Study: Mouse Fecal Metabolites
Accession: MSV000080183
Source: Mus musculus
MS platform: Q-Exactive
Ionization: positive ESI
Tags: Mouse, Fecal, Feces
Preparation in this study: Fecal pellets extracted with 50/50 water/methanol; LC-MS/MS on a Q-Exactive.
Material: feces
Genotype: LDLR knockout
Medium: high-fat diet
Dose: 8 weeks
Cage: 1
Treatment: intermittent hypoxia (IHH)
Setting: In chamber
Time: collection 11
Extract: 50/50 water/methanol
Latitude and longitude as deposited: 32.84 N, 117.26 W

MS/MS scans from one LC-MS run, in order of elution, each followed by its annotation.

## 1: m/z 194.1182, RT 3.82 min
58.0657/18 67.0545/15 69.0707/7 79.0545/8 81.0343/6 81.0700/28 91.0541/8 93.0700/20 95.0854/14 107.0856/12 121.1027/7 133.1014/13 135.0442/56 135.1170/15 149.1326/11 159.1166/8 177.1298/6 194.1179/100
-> The ion is C11H16NO2+. (p = 1.00).
Peak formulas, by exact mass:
  58.0657: C3H8N+ loss of C8H8O2
  67.0545: C5H7+ loss of C6H9NO2
  69.0707: C5H9+ loss of C6H7NO2
  79.0545: C6H7+ loss of C5H9NO2
  81.0343: C5H5O+ loss of C6H11NO
  81.0700: C6H9+ loss of C5H7NO2
  91.0541: C7H7+ loss of C4H9NO2
  93.0700: C7H9+ loss of C4H7NO2
  95.0854: C7H11+ loss of C4H5NO2
  107.0856: C8H11+ loss of C3H5NO2
  133.1014: C10H13+ loss of CH3NO2
  135.0442: C8H7O2+ loss of C3H9N
  135.1170: C10H15+ loss of CHNO2
  194.1179: C11H16NO2+ precursor
Chance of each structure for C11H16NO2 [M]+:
  30% (4-carboxyphenyl)methyl-trimethylazanium, C[N+](C)(C)Cc1ccc(C(=O)O)cc1
  70% not listed

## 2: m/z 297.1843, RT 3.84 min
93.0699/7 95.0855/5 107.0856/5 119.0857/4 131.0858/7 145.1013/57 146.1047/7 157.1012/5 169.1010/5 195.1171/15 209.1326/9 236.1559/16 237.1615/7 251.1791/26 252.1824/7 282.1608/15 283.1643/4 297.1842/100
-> The ion is C20H25O2+. Likely class: Prenol lipids. (p = 1.00).
Peak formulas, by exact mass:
  93.0699: C7H9+
  95.0855: C7H11+
  107.0856: C8H11+ loss of C12H14O2
  119.0857: C9H11+ loss of C11H14O2
  131.0858: C10H11+ loss of C10H14O2
  145.1013: C11H13+ loss of C9H12O2
  157.1012: C12H13+ loss of C8H12O2
  169.1010: C13H13+ loss of C7H12O2
  195.1171: C15H15+ loss of C5H10O2
  209.1326: C16H17+ loss of C4H8O2
  236.1559: C18H20+•
  251.1791: C19H23+ loss of CH2O2
  282.1608: C19H22O2+•
  297.1842: C20H25O2+ precursor

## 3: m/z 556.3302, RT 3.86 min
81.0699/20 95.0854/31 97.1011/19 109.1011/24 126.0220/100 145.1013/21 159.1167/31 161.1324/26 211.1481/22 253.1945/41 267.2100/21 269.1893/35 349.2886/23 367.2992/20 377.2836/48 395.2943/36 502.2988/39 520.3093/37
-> Ion C29H50NO7S+, likely [M+H]+ of C29H49NO7S; structure open. Likely class: Steroids and steroid derivatives. (p = 0.85).
Peak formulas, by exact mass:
  81.0699: C6H9+
  95.0854: C7H11+
  97.1011: C7H13+
  109.1011: C8H13+
  126.0220: C2H8NO3S+
  145.1013: C11H13+
  159.1167: C12H15+
  161.1324: C12H17+
  211.1481: C16H19+
  253.1945: C19H25+
  267.2100: C20H27+
  269.1893: C19H25O+
  349.2886: C26H37+
  367.2992: C26H39O+ loss of C3H11NO6S
  377.2836: C27H37O+ loss of C2H13NO6S
  395.2943: C27H39O2+ loss of C2H11NO5S
  502.2988: C29H44NO4S+ loss of 3 H2O
  520.3093: C29H46NO5S+ loss of 2 H2O

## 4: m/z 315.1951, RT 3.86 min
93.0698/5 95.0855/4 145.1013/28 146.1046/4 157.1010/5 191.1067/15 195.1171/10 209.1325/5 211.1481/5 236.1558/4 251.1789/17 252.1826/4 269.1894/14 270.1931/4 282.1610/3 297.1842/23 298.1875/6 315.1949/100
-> The ion is C20H27O3+. (p = 1.00).
Peak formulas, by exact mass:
  93.0698: C7H9+
  95.0855: C7H11+
  145.1013: C11H13+ loss of C9H14O3
  157.1010: C12H13+ loss of C8H14O3
  191.1067: C12H15O2+ loss of C8H12O
  195.1171: C15H15+ loss of C5H12O3
  209.1325: C16H17+ loss of C4H10O3
  211.1481: C16H19+ loss of C4H8O3
  236.1558: C18H20+•
  251.1789: C19H23+ loss of CH2O2 + H2O
  269.1894: C19H25O+ loss of CH2O2
  282.1610: C19H22O2+•
  297.1842: C20H25O2+ loss of H2O
  315.1949: C20H27O3+ precursor

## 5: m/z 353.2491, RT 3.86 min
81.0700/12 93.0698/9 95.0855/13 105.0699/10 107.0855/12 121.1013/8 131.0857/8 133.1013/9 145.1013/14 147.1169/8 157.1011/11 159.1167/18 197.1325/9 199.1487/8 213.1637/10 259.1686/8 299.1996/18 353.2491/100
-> Best ion formula, uncertain: C24H33O2+. (p = 0.81).
Peak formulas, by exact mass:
  81.0700: C6H9+
  93.0698: C7H9+
  95.0855: C7H11+
  105.0699: C8H9+
  107.0855: C8H11+
  121.1013: C9H13+
  131.0857: C10H11+
  133.1013: C10H13+
  145.1013: C11H13+
  147.1169: C11H15+
  157.1011: C12H13+ loss of C12H20O2
  159.1167: C12H15+ loss of C12H18O2
  197.1325: C15H17+ loss of C9H16O2
  199.1487: C15H19+ loss of C9H14O2
  213.1637: C16H21+ loss of C8H12O2
  259.1686: C17H23O2+ loss of C7H10
  299.1996: C20H27O2+ loss of C4H6
  353.2491: C24H33O2+ precursor

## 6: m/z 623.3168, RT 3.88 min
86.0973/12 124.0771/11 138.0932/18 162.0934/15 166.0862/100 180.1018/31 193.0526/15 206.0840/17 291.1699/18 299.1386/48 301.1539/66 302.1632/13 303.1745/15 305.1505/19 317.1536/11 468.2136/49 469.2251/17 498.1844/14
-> Unassigned.

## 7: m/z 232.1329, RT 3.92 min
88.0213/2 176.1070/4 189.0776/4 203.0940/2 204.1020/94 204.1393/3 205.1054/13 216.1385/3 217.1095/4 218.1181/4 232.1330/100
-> The ion is C14H18NO2+. (p = 0.99).
Peak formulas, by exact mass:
  204.1020: C12H14NO2+ loss of C2H4
  218.1181: C13H16NO2+ loss of CH2
  232.1330: C14H18NO2+ precursor

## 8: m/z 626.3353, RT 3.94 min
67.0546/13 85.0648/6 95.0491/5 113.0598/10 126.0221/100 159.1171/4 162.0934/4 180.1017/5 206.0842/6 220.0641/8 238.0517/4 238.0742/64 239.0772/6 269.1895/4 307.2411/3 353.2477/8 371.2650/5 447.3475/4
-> No annotation.

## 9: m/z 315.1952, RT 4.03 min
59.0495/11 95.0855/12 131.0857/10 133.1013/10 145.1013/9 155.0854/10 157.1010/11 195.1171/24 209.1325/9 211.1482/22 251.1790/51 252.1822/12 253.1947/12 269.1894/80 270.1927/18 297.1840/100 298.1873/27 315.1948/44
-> The ion is C20H27O3+. (p = 1.00).
Peak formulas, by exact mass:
  59.0495: C3H7O+
  95.0855: C7H11+
  131.0857: C10H11+ loss of C10H16O3
  133.1013: C10H13+ loss of C10H14O3
  145.1013: C11H13+ loss of C9H14O3
  155.0854: C12H11+ loss of C8H16O3
  157.1010: C12H13+ loss of C8H14O3
  195.1171: C15H15+ loss of C5H12O3
  209.1325: C16H17+ loss of C4H10O3
  211.1482: C16H19+ loss of C4H8O3
  251.1790: C19H23+ loss of CH2O2 + H2O
  253.1947: C19H25+ loss of CH2O3
  269.1894: C19H25O+ loss of CH2O2
  297.1840: C20H25O2+ loss of H2O
  315.1948: C20H27O3+ precursor

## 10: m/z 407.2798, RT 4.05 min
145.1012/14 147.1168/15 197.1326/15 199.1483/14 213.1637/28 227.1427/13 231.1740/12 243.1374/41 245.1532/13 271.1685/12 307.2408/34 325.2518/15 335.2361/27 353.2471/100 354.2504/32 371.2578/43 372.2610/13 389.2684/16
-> [M+H]+, C24H38O5, CC(CCC(=O)O)C1CCC2C3C(O)CC4CC(O)CCC4(C)C3CC(=O)C12C, 3-alpha-7-beta-12-keto [level 2].
Peak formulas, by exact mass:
  145.1012: C11H13+
  147.1168: C11H15+
  197.1326: C15H17+
  199.1483: C15H19+
  213.1637: C16H21+ loss of C8H18O5
  231.1740: C16H23O+ loss of C8H16O4
  245.1532: C16H21O2+ loss of C8H18O3
  307.2408: C23H31+ loss of CH8O5
  325.2518: C23H33O+ loss of CH6O4
  335.2361: C24H31O+ loss of H8O4
  353.2471: C24H33O2+ loss of 3 H2O
  371.2578: C24H35O3+ loss of 2 H2O
  389.2684: C24H37O4+ loss of H2O

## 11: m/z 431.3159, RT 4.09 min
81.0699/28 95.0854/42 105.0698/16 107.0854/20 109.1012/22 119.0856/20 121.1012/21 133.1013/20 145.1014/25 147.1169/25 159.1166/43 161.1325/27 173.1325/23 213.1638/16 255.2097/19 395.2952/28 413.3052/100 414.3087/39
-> The ion is C27H43O4+. Likely class: Steroids and steroid derivatives. (p = 1.00).
Peak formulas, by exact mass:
  81.0699: C6H9+
  95.0854: C7H11+
  105.0698: C8H9+
  107.0854: C8H11+
  109.1012: C8H13+
  119.0856: C9H11+
  121.1012: C9H13+
  133.1013: C10H13+
  145.1014: C11H13+
  147.1169: C11H15+
  159.1166: C12H15+
  161.1325: C12H17+
  173.1325: C13H17+
  213.1638: C16H21+
  255.2097: C19H27+ loss of C8H16O4
  395.2952: C27H39O2+ loss of 2 H2O
  413.3052: C27H41O3+ loss of H2O

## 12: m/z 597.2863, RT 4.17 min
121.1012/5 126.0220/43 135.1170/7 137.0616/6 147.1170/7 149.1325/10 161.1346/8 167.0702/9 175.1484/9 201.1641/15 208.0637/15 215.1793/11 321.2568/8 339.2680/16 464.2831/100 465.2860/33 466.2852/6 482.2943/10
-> Taurochenodeoxycholic acid 3-sulfate, CC(CCC(=O)NCCS(=O)(=O)O)C1CCC2C3C(O)CC4CC(OS(=O)(=O)O)CCC4(C)C3CCC12C or a close isomer (C26H45NO9S2, [M+NH4]+). Likely class: Steroids and steroid derivatives. (p = 0.91).
Peak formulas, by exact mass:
  121.1012: C9H13+
  126.0220: C2H8NO3S+
  135.1170: C10H15+
  147.1170: C11H15+
  149.1325: C11H17+
  167.0702: C9H11O3+
  175.1484: C13H19+
  201.1641: C15H21+
  208.0637: C7H14NO4S+
  215.1793: C16H23+
  339.2680: C24H35O+
  482.2943: C23H48NO5S2+ loss of C3HNO4
Chance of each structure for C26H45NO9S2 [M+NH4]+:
  38% Taurochenodeoxycholic acid 3-sulfate, CC(CCC(=O)NCCS(=O)(=O)O)C1CCC2C3C(O)CC4CC(OS(=O)(=O)O)CCC4(C)C3CCC12C
  12% Taurochenodeoxycholic acid 7-sulfate, CC(CCC(=O)NCCS(=O)(=O)O)C1CCC2C3C(OS(=O)(=O)O)CC4CC(O)CCC4(C)C3CCC12C
  9% taurodeoxycholic acid 3-sulfate, CC(CCC(=O)NCCS(=O)(=O)O)C1CCC2C3CCC4CC(OS(=O)(=O)O)CCC4(C)C3CC(O)C12C
  41% not listed

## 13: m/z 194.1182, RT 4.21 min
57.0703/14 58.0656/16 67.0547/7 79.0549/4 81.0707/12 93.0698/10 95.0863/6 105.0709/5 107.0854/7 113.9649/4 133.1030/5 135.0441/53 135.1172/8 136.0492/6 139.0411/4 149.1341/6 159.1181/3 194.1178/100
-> The ion is C11H16NO2+. (p = 1.00).
Peak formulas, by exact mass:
  57.0703: C4H9+ loss of C7H7NO2
  58.0656: C3H8N+ loss of C8H8O2
  67.0547: C5H7+ loss of C6H9NO2
  79.0549: C6H7+ loss of C5H9NO2
  81.0707: C6H9+ loss of C5H7NO2
  93.0698: C7H9+ loss of C4H7NO2
  95.0863: C7H11+ loss of C4H5NO2
  105.0709: C8H9+ loss of C3H7NO2
  107.0854: C8H11+ loss of C3H5NO2
  135.0441: C8H7O2+ loss of C3H9N
  135.1172: C10H15+ loss of CHNO2
  194.1178: C11H16NO2+ precursor
Chance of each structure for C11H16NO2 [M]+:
  30% (4-carboxyphenyl)methyl-trimethylazanium, C[N+](C)(C)Cc1ccc(C(=O)O)cc1
  70% not listed

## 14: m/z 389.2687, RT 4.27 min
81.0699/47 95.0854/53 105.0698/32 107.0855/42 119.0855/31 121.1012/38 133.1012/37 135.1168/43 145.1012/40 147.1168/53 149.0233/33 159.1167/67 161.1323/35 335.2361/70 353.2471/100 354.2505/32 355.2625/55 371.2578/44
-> The ion is C24H37O4+. (p = 1.00).
Peak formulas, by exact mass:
  81.0699: C6H9+
  95.0854: C7H11+
  105.0698: C8H9+
  107.0855: C8H11+
  119.0855: C9H11+
  121.1012: C9H13+
  133.1012: C10H13+
  135.1168: C10H15+
  145.1012: C11H13+
  147.1168: C11H15+
  149.0233: C8H5O3+
  159.1167: C12H15+
  161.1323: C12H17+
  335.2361: C24H31O+ loss of 3 H2O
  353.2471: C24H33O2+ loss of 2 H2O
  371.2578: C24H35O3+ loss of H2O

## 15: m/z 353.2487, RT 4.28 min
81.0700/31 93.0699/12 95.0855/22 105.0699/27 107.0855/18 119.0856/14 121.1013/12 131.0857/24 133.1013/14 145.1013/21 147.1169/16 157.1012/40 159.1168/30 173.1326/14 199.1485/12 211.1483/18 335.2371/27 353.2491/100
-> Best ion formula, uncertain: C24H33O2+. May be an in-source fragment. (p = 0.81).
Peak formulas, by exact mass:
  81.0700: C6H9+
  93.0699: C7H9+
  95.0855: C7H11+
  105.0699: C8H9+
  107.0855: C8H11+
  119.0856: C9H11+
  121.1013: C9H13+
  131.0857: C10H11+
  133.1013: C10H13+
  145.1013: C11H13+
  147.1169: C11H15+
  157.1012: C12H13+ loss of C12H20O2
  159.1168: C12H15+ loss of C12H18O2
  173.1326: C13H17+ loss of C11H16O2
  199.1485: C15H19+ loss of C9H14O2
  211.1483: C16H19+ loss of C8H14O2
  335.2371: C24H31O+ loss of H2O
  353.2491: C24H33O2+ precursor

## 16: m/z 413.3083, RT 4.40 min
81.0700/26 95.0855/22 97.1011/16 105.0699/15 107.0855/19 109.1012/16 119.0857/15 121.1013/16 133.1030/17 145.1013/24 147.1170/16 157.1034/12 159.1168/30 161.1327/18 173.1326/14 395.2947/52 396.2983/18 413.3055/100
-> The ion is C27H41O3+. (p = 1.00).
Peak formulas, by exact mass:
  81.0700: C6H9+
  95.0855: C7H11+
  97.1011: C7H13+
  105.0699: C8H9+
  107.0855: C8H11+
  109.1012: C8H13+
  119.0857: C9H11+
  121.1013: C9H13+
  145.1013: C11H13+
  147.1170: C11H15+
  159.1168: C12H15+
  161.1327: C12H17+
  173.1326: C13H17+
  395.2947: C27H39O2+ loss of H2O
  413.3055: C27H41O3+ precursor

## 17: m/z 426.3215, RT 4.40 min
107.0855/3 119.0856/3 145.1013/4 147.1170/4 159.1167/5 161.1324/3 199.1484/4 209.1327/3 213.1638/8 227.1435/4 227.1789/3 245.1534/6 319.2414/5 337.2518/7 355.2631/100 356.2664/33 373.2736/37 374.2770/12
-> Level 2: cholic acid | C24H40O5 | [M+NH4]+ | CC(CCC(=O)O)C1CCC2C3C(O)CC4CC(O)CCC4(C)C3CC(O)C12C.
Peak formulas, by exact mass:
  107.0855: C8H11+
  119.0856: C9H11+
  145.1013: C11H13+
  147.1170: C11H15+
  159.1167: C12H15+
  161.1324: C12H17+
  199.1484: C15H19+
  209.1327: C16H17+
  213.1638: C16H21+
  227.1435: C16H19O+ loss of C8H25NO4
  227.1789: C17H23+ loss of C7H21NO5
  337.2518: C24H33O+ loss of H11NO4
  355.2631: C24H35O2+ loss of H9NO3
  373.2736: C24H37O3+ loss of 2 H2O + NH3

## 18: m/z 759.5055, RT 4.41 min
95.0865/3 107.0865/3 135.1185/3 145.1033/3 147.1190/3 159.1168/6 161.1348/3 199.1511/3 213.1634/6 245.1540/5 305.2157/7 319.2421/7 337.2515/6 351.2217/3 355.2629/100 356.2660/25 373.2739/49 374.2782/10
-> No annotation.

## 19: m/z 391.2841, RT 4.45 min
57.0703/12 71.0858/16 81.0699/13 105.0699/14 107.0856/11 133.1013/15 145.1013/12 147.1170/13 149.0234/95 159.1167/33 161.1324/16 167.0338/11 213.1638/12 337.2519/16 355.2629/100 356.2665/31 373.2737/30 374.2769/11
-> The ion is C24H39O4+. (p = 1.00).
Peak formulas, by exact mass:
  57.0703: C4H9+
  71.0858: C5H11+
  81.0699: C6H9+
  105.0699: C8H9+
  107.0856: C8H11+
  133.1013: C10H13+
  145.1013: C11H13+
  147.1170: C11H15+
  149.0234: C8H5O3+
  159.1167: C12H15+
  161.1324: C12H17+
  167.0338: C8H7O4+
  213.1638: C16H21+ loss of C8H18O4
  337.2519: C24H33O+ loss of 3 H2O
  355.2629: C24H35O2+ loss of 2 H2O
  373.2737: C24H37O3+ loss of H2O

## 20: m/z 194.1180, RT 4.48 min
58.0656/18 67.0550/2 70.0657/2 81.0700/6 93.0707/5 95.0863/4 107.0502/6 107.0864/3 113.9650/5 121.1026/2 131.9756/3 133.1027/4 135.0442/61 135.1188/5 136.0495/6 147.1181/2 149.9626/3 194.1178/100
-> The ion is C11H16NO2+. (p = 1.00).
Peak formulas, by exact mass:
  58.0656: C3H8N+ loss of C8H8O2
  81.0700: C6H9+ loss of C5H7NO2
  93.0707: C7H9+ loss of C4H7NO2
  95.0863: C7H11+ loss of C4H5NO2
  107.0502: C7H7O+ loss of C4H9NO
  107.0864: C8H11+ loss of C3H5NO2
  135.0442: C8H7O2+ loss of C3H9N
  194.1178: C11H16NO2+ precursor
Chance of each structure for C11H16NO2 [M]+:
  30% (4-carboxyphenyl)methyl-trimethylazanium, C[N+](C)(C)Cc1ccc(C(=O)O)cc1
  70% not listed

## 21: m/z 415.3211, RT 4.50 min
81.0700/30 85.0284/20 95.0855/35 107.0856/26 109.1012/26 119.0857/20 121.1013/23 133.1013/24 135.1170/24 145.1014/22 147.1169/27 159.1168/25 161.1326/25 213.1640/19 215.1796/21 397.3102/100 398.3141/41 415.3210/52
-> Ion C27H43O3+, likely [M+H-2H2O]+ of C27H46O5; structure open. Likely class: Steroids and steroid derivatives. (p = 0.94).
Peak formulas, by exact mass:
  81.0700: C6H9+
  85.0284: C4H5O2+
  95.0855: C7H11+
  107.0856: C8H11+
  109.1012: C8H13+
  119.0857: C9H11+
  121.1013: C9H13+
  133.1013: C10H13+
  135.1170: C10H15+
  145.1014: C11H13+
  147.1169: C11H15+
  159.1168: C12H15+
  161.1326: C12H17+
  213.1640: C16H21+
  215.1796: C16H23+
  397.3102: C27H41O2+ loss of H2O
  415.3210: C27H43O3+ precursor
Chance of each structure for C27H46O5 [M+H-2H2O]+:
  18% trihydroxycholestanoic acid, CC(CCCC(C)C1CCC2C3C(O)CC4CC(O)CCC4(C)C3CC(O)C12C)C(=O)O
  5% CC(CCCC(C)C1CC(O)C2C3C(O)CC4CC(O)CCC4(C)C3CCC12C)C(=O)O
  3% CC(CCCC(C)C1C(O)CC2C3C(O)CC4CC(O)CCC4(C)C3CCC21C)C(=O)O
  74% not listed

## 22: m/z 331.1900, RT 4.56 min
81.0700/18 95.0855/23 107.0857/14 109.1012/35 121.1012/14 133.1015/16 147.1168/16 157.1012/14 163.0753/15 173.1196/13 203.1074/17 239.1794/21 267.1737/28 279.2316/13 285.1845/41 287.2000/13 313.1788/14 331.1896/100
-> The ion is C20H27O4+. (p = 0.99).
Peak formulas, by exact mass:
  81.0700: C6H9+
  95.0855: C7H11+
  107.0857: C8H11+
  109.1012: C8H13+
  121.1012: C9H13+
  133.1015: C10H13+ loss of C10H14O4
  147.1168: C11H15+ loss of C9H12O4
  157.1012: C12H13+ loss of C8H14O4
  163.0753: C10H11O2+ loss of C10H16O2
  203.1074: C13H15O2+ loss of C7H12O2
  239.1794: C18H23+ loss of C2H4O4
  267.1737: C19H23O+ loss of CH2O2 + H2O
  285.1845: C19H25O2+ loss of CH2O2
  287.2000: C19H27O2+ loss of CO2
  313.1788: C20H25O3+ loss of H2O
  331.1896: C20H27O4+ precursor

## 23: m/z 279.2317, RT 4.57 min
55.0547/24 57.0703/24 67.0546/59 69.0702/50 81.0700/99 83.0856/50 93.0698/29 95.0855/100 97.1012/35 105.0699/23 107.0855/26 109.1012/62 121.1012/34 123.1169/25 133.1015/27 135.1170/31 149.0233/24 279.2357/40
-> The ion is C18H31O2+. Likely class: Fatty Acyls. (p = 1.00).
Peak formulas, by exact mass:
  55.0547: C4H7+
  57.0703: C4H9+
  67.0546: C5H7+
  69.0702: C5H9+
  81.0700: C6H9+ loss of C12H22O2
  83.0856: C6H11+ loss of C12H20O2
  93.0698: C7H9+ loss of C11H22O2
  95.0855: C7H11+ loss of C11H20O2
  97.1012: C7H13+ loss of C11H18O2
  105.0699: C8H9+ loss of C10H22O2
  107.0855: C8H11+ loss of C10H20O2
  109.1012: C8H13+ loss of C10H18O2
  121.1012: C9H13+ loss of C9H18O2
  123.1169: C9H15+ loss of C9H16O2
  133.1015: C10H13+ loss of C8H18O2
  135.1170: C10H15+ loss of C8H16O2

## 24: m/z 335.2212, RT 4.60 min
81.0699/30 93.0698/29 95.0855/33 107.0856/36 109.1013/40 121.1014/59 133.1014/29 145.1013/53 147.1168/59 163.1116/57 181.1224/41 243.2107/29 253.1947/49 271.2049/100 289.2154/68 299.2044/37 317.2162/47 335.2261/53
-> Level 3: C20H30O4 | [M+H]+ | C=CC1(C)CC(O)C2(CCC3C(C)(C(=O)O)CCCC3(C)C2=O)C1 or isomer.
Peak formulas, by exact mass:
  107.0856: C8H11+
  109.1013: C8H13+
  121.1014: C9H13+
  133.1014: C10H13+
  145.1013: C11H13+ loss of C9H18O4
  147.1168: C11H15+ loss of C9H16O4
  163.1116: C11H15O+ loss of C9H16O3
  243.2107: C18H27+ loss of C2H4O4
  253.1947: C19H25+ loss of CH6O4
  271.2049: C19H27O+ loss of CH2O2 + H2O
  289.2154: C19H29O2+ loss of CH2O2

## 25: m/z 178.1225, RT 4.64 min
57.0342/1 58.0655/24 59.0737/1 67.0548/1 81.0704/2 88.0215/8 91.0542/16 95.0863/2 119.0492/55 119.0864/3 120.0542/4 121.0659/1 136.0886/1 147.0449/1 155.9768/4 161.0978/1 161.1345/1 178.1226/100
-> The ion is C11H16NO+. (p = 1.00).
Peak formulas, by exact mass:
  58.0655: C3H8N+ loss of C8H8O
  91.0542: C7H7+ loss of C4H9NO
  119.0492: C8H7O+ loss of C3H9N
  119.0864: C9H11+ loss of C2H5NO
  178.1226: C11H16NO+ precursor
Chance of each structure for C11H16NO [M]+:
  28% (3-formylphenyl)methyl-trimethylazanium, C[N+](C)(C)Cc1cccc(C=O)c1
  27% (2-formylphenyl)methyl-trimethylazanium, C[N+](C)(C)Cc1ccccc1C=O
  16% trimethyl(phenacyl)azanium, C[N+](C)(C)CC(=O)c1ccccc1
  4% (4-formylphenyl)methyl-trimethylazanium, C[N+](C)(C)Cc1ccc(C=O)cc1
  25% not listed

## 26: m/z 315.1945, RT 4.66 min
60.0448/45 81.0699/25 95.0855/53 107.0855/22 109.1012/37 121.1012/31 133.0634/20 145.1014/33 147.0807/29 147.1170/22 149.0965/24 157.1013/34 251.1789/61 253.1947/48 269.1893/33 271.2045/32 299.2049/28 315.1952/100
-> The ion is C20H27O3+. (p = 1.00).
Peak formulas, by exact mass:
  81.0699: C6H9+
  95.0855: C7H11+
  107.0855: C8H11+
  109.1012: C8H13+
  121.1012: C9H13+ loss of C11H14O3
  145.1014: C11H13+ loss of C9H14O3
  147.0807: C10H11O+ loss of C10H16O2
  147.1170: C11H15+ loss of C9H12O3
  149.0965: C10H13O+ loss of C10H14O2
  157.1013: C12H13+ loss of C8H14O3
  251.1789: C19H23+ loss of CH2O2 + H2O
  253.1947: C19H25+ loss of CH2O3
  269.1893: C19H25O+ loss of CH2O2
  271.2045: C19H27O+ loss of CO2
  315.1952: C20H27O3+ precursor

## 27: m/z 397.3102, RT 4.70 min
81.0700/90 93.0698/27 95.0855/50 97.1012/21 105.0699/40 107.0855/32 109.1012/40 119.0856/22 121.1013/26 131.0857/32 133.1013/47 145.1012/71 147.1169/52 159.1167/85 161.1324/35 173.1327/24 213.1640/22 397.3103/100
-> The ion is C27H41O2+. (p = 1.00).
Peak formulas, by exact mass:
  81.0700: C6H9+
  93.0698: C7H9+
  95.0855: C7H11+
  97.1012: C7H13+
  105.0699: C8H9+
  107.0855: C8H11+
  109.1012: C8H13+
  119.0856: C9H11+
  121.1013: C9H13+
  131.0857: C10H11+
  133.1013: C10H13+
  145.1012: C11H13+
  147.1169: C11H15+
  159.1167: C12H15+
  161.1324: C12H17+
  173.1327: C13H17+
  213.1640: C16H21+ loss of C11H20O2
  397.3103: C27H41O2+ precursor

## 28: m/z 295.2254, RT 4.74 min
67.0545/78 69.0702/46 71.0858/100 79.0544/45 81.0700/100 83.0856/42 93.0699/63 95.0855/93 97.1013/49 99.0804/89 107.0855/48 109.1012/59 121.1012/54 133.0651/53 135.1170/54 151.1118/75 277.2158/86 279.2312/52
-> The ion is C18H31O3+. (p = 1.00).
Peak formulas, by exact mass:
  67.0545: C5H7+
  69.0702: C5H9+
  71.0858: C5H11+
  79.0544: C6H7+
  81.0700: C6H9+
  83.0856: C6H11+
  93.0699: C7H9+
  95.0855: C7H11+
  97.1013: C7H13+ loss of C11H18O3
  99.0804: C6H11O+ loss of C12H20O2
  107.0855: C8H11+ loss of C10H20O3
  109.1012: C8H13+ loss of C10H18O3
  121.1012: C9H13+ loss of C9H18O3
  133.0651: C9H9O+ loss of C9H22O2
  135.1170: C10H15+ loss of C8H16O3
  151.1118: C10H15O+ loss of C8H16O2
  277.2158: C18H29O2+ loss of H2O

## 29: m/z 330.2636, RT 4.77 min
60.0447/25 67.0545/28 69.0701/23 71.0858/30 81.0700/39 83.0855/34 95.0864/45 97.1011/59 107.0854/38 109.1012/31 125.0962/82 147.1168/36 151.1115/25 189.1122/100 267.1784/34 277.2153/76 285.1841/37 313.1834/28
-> The ion is C18H36NO4+. (p = 0.97).
Peak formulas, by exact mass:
  67.0545: C5H7+
  69.0701: C5H9+
  71.0858: C5H11+
  81.0700: C6H9+
  83.0855: C6H11+
  95.0864: C7H11+
  97.1011: C7H13+
  107.0854: C8H11+
  109.1012: C8H13+
  125.0962: C8H13O+
  147.1168: C11H15+ loss of C7H21NO4
  151.1115: C10H15O+ loss of C8H21NO3
  189.1122: C9H17O4+ loss of C9H19N
  277.2153: C18H29O2+ loss of 2 H2O + NH3
